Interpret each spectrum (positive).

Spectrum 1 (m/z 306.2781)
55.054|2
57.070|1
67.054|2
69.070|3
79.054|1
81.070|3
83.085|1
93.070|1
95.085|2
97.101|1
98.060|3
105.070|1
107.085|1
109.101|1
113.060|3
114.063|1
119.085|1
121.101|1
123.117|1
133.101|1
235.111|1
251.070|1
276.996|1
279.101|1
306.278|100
Composition C20H36NO+; not identified further. May be an in-source fragment. Estimated probability 0.91. tR 8.4 min.
Peak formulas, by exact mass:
  306.278 = C20H36NO+ precursor
  133.101 = C10H13+ loss of C10H23NO
  123.117 = C9H15+ loss of C11H21NO
  121.101 = C9H13+ loss of C11H23NO
  119.085 = C9H11+ loss of C11H25NO
  109.101 = C8H13+ loss of C12H23NO
  107.085 = C8H11+ loss of C12H25NO
  105.070 = C8H9+
  98.060 = C5H8NO+
  97.101 = C7H13+
  95.085 = C7H11+
  93.070 = C7H9+
  83.085 = C6H11+
  81.070 = C6H9+
  79.054 = C6H7+
  69.070 = C5H9+
  67.054 = C5H7+
  57.070 = C4H9+
  55.054 = C4H7+

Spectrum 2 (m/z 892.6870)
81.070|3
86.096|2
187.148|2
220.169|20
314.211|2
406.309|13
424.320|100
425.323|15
Not annotated. tR 8.5 min.

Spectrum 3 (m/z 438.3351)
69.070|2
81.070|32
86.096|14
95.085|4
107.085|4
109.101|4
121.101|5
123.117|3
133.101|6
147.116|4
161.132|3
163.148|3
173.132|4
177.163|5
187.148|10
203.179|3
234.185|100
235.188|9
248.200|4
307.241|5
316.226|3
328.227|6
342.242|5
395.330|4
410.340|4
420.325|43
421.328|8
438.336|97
Ion formula probably C29H44NO2+. Estimated probability 0.81. tR 8.7 min.
Peak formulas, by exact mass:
  438.336 = C29H44NO2+ precursor
  420.325 = C29H42NO+ loss of H2O
  342.242 = C22H32NO2+ loss of C7H12
  328.227 = C21H30NO2+ loss of C8H14
  307.241 = C23H31+ loss of C6H13NO2
  234.185 = C15H24NO+
  187.148 = C14H19+
  177.163 = C13H21+
  173.132 = C13H17+
  133.101 = C10H13+
  121.101 = C9H13+
  95.085 = C7H11+
  86.096 = C5H12N+
  81.070 = C6H9+

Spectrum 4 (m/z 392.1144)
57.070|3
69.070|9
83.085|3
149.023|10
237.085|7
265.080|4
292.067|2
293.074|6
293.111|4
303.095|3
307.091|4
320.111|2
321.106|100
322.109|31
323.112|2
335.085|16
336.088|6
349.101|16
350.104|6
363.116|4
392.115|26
No annotation. tR 8.8 min.

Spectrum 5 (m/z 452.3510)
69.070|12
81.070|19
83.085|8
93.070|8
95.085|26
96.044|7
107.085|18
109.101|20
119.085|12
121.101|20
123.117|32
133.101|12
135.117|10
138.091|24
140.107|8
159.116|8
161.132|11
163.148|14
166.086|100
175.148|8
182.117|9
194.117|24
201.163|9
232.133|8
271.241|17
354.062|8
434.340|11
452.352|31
Composition C30H46NO2+; not identified further. Likely class: Prenol lipids. Estimated probability 1.00. tR 8.9 min.
Peak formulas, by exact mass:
  452.352 = C30H46NO2+ precursor
  434.340 = C30H44NO+ loss of H2O
  271.241 = C20H31+ loss of C10H15NO2
  232.133 = C14H18NO2+
  201.163 = C15H21+
  194.117 = C11H16NO2+
  182.117 = C10H16NO2+
  175.148 = C13H19+
  166.086 = C9H12NO2+
  163.148 = C12H19+
  161.132 = C12H17+
  159.116 = C12H15+
  140.107 = C8H14NO+
  138.091 = C8H12NO+
  135.117 = C10H15+
  133.101 = C10H13+
  123.117 = C9H15+
  121.101 = C9H13+
  119.085 = C9H11+
  109.101 = C8H13+
  107.085 = C8H11+
  96.044 = C5H6NO+
  95.085 = C7H11+
  93.070 = C7H9+
  83.085 = C6H11+
  81.070 = C6H9+
  69.070 = C5H9+

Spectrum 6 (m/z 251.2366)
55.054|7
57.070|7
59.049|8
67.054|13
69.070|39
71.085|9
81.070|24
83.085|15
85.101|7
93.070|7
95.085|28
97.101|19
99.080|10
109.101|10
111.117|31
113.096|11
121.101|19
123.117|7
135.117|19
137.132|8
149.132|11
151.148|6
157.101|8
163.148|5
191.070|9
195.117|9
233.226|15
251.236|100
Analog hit: FA 18:1 | [M+H-H2O]+ | delta -14.0157 | -CH2. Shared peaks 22, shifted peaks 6. That gives C17H31O+. The formula is firmer than the structure. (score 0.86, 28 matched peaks). tR 9.1 min.
Peak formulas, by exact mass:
  251.236 = C17H31O+ precursor
  233.226 = C17H29+ loss of H2O
  163.148 = C12H19+ loss of C5H12O
  151.148 = C11H19+ loss of C6H12O
  149.132 = C11H17+ loss of C6H14O
  137.132 = C10H17+ loss of C7H14O
  135.117 = C10H15+ loss of C7H16O
  123.117 = C9H15+ loss of C8H16O
  121.101 = C9H13+ loss of C8H18O
  113.096 = C7H13O+ loss of C10H18
  111.117 = C8H15+ loss of C9H16O
  109.101 = C8H13+ loss of C9H18O
  99.080 = C6H11O+ loss of C11H20
  97.101 = C7H13+ loss of C10H18O
  95.085 = C7H11+ loss of C10H20O
  93.070 = C7H9+ loss of C10H22O
  85.101 = C6H13+ loss of C11H18O
  83.085 = C6H11+ loss of C11H20O
  81.070 = C6H9+ loss of C11H22O
  71.085 = C5H11+ loss of C12H20O
  69.070 = C5H9+ loss of C12H22O
  67.054 = C5H7+ loss of C12H24O
  57.070 = C4H9+ loss of C13H22O
  55.054 = C4H7+ loss of C13H24O

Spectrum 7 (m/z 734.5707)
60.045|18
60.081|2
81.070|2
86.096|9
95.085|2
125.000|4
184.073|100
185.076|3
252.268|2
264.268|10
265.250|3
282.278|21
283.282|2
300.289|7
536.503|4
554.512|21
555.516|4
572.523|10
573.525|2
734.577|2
Lipid: PC 32:0 (C40H80NO8P, [M+H]+). Only the total of carbons and double bonds is known. tR 9.4 min.
Peak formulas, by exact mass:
  734.577 = C40H81NO8P+ precursor
  572.523 = C34H70NO5+ loss of C6H11O3P
  554.512 = C34H68NO4+ loss of C6H13O4P
  536.503 = C34H66NO3+ loss of C6H15O5P
  300.289 = C18H38NO2+
  282.278 = C18H36NO+
  264.268 = C18H34N+
  184.073 = C5H15NO4P+
  86.096 = C5H12N+
  60.045 = C2H6NO+

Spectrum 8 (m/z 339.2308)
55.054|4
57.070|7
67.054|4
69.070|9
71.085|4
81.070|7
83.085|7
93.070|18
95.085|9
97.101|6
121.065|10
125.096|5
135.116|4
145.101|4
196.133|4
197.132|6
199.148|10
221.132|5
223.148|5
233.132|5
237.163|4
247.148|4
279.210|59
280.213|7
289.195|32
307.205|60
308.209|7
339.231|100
Composition C23H31O2+; not identified further. Estimated probability 0.90. tR 9.8 min.
Peak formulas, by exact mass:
  339.231 = C23H31O2+ precursor
  307.205 = C22H27O+ loss of CH4O
  289.195 = C22H25+ loss of CH6O2
  279.210 = C21H27+ loss of C2H4O2
  237.163 = C18H21+ loss of C5H10O2
  223.148 = C17H19+ loss of C6H12O2
  221.132 = C17H17+ loss of C6H14O2
  199.148 = C15H19+ loss of C8H12O2
  197.132 = C15H17+ loss of C8H14O2
  145.101 = C11H13+ loss of C12H18O2
  135.116 = C10H15+
  125.096 = C8H13O+
  121.065 = C8H9O+
  97.101 = C7H13+
  95.085 = C7H11+
  93.070 = C7H9+
  83.085 = C6H11+
  81.070 = C6H9+
  71.085 = C5H11+
  69.070 = C5H9+
  67.054 = C5H7+
  57.070 = C4H9+
  55.054 = C4H7+

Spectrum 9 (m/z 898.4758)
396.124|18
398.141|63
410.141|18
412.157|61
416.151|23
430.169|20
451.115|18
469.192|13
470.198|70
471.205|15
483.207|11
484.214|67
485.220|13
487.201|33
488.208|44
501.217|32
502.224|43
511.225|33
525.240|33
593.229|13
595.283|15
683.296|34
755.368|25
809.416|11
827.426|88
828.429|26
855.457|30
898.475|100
No confident match or formula. tR 9.8 min.

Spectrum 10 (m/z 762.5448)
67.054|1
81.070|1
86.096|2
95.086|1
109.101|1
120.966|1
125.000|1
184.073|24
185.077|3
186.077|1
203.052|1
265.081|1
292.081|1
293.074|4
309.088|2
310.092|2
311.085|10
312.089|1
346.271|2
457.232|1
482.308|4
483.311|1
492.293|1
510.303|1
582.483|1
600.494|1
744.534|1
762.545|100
Level 3: PC O-36:7 | C44H76NO7P | [M+H]+. tR 9.9 min.
Peak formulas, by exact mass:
  762.545 = C44H77NO7P+ precursor
  744.534 = C44H75NO6P+ loss of H2O
  309.088 = C15H18O5P+
  184.073 = C5H15NO4P+
  95.086 = C7H11+
  86.096 = C5H12N+
  81.070 = C6H9+

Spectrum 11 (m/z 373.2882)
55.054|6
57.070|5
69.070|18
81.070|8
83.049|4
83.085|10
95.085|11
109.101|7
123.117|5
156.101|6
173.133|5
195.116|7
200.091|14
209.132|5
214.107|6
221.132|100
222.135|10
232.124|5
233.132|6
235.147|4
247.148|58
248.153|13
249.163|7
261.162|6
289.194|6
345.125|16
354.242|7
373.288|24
Composition C28H37+; not identified further. May be an in-source fragment. Estimated probability 0.90. tR 10.1 min.
Peak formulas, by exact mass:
  373.288 = C28H37+ precursor
  289.194 = C22H25+ loss of C6H12
  261.162 = C20H21+ loss of C8H16
  249.163 = C19H21+ loss of C9H16
  247.148 = C19H19+ loss of C9H18
  233.132 = C18H17+ loss of C10H20
  221.132 = C17H17+ loss of C11H20
  209.132 = C16H17+ loss of C12H20
  195.116 = C15H15+ loss of C13H22
  173.133 = C13H17+
  123.117 = C9H15+
  109.101 = C8H13+
  95.085 = C7H11+
  83.085 = C6H11+
  81.070 = C6H9+
  69.070 = C5H9+
  57.070 = C4H9+
  55.054 = C4H7+

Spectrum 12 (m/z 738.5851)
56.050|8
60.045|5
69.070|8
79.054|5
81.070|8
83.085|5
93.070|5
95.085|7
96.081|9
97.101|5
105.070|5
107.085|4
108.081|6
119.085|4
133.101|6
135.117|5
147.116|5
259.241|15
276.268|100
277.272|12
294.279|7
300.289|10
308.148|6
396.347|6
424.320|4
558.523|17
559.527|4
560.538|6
C43H80NO8+; most likely C43H79NO8 as [M+H]+. No structure assigned. Estimated probability 0.93. tR 10.2 min.
Peak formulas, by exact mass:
  560.538 = C37H70NO2+ loss of C6H10O6
  558.523 = C37H68NO2+ loss of C6H12O6
  396.347 = C24H46NO3+
  308.148 = C16H22NO5+
  300.289 = C18H38NO2+
  294.279 = C19H36NO+
  276.268 = C19H34N+
  259.241 = C19H31+
  147.116 = C11H15+
  135.117 = C10H15+
  133.101 = C10H13+
  119.085 = C9H11+
  108.081 = C7H10N+
  107.085 = C8H11+
  105.070 = C8H9+
  97.101 = C7H13+
  96.081 = C6H10N+
  95.085 = C7H11+
  93.070 = C7H9+
  83.085 = C6H11+
  81.070 = C6H9+
  79.054 = C6H7+
  69.070 = C5H9+
  60.045 = C2H6NO+
  56.050 = C3H6N+

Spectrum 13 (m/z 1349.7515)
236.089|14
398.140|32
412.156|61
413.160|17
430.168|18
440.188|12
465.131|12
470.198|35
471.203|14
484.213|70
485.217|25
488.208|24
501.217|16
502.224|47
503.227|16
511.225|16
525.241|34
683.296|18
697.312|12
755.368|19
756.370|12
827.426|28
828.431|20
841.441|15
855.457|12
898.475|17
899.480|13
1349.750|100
No annotation. tR 10.8 min.

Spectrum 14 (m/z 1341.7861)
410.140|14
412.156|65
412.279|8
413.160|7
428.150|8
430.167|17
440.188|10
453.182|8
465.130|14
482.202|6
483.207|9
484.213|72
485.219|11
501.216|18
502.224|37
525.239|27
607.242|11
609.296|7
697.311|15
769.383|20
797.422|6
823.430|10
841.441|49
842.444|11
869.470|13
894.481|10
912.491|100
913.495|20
Unknown. tR 11.5 min.

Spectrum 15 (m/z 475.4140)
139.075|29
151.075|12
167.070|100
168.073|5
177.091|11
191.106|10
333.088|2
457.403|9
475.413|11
C31H55O3+; most likely C31H54O3 as [M+H]+. No structure assigned. Estimated probability 0.86. tR 11.6 min.
Candidates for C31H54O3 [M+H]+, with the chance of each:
  5-methoxy-2-methyl-3-tricosylcyclohexa-2,5-diene-1,4-dione, CCCCCCCCCCCCCCCCCCCCCCCC1=C(C)C(=O)C=C(OC)C1=O (0.31)
  none of these (0.69)
Peak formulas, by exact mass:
  475.413 = C31H55O3+ precursor
  457.403 = C31H53O2+ loss of H2O
  191.106 = C12H15O2+
  177.091 = C11H13O2+
  167.070 = C9H11O3+
  151.075 = C9H11O2+
  139.075 = C8H11O2+

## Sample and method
Organism: Alternaria
Instrument: Q Exactive
This injection: time: 3 weeks; extract: ethyl acetate; method: C18 reverse phase, positive ESI, Q Exactive; material: fungal culture extract
Project: Chemical and Genetic Fungal Diversity
Keywords: LCMS, ALTERNARIA
